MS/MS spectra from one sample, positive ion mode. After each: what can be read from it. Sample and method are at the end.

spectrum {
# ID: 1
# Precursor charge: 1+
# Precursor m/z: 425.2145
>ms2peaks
121.063; 236
123.042; 705
179.068; 419
181.084; 595
193.084; 259
195.100; 389
223.094; 341
235.132; 276
237.110; 999
255.119; 242
293.136; 281 C14H22NaO5+ (loss of C6H12O3)
295.152; 380
423.232; 314
425.215; 395 C20H34NaO8+ (precursor)
}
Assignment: Ion C20H34NaO8+, likely [M+Na]+ of C20H34O8; structure open. Confidence 0.90. Eluted at 11.1 min.

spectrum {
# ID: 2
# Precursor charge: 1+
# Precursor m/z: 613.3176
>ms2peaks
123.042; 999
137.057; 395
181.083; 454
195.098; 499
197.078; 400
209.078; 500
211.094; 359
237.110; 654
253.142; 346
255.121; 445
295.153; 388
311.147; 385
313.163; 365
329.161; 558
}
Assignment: Level 4: C23H49F3N4O9P+. Eluted at 10.3 min.

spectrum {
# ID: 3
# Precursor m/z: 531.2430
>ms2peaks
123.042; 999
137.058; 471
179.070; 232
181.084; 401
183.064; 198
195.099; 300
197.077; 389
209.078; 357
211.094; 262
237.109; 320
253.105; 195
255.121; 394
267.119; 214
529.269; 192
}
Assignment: Unassigned. Eluted at 10.7 min.

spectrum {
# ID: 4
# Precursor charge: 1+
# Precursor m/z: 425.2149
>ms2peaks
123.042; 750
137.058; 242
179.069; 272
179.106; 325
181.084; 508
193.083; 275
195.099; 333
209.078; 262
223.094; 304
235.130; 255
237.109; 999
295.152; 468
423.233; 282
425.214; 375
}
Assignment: Ion C20H34NaO8+, likely [M+Na]+ of C20H34O8; structure open. Confidence 0.90. Eluted at 10.6 min.

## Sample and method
MS platform: maXis
Preparation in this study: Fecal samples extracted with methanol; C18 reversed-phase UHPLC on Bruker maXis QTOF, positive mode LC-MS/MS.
Run type: pooled QC
Method: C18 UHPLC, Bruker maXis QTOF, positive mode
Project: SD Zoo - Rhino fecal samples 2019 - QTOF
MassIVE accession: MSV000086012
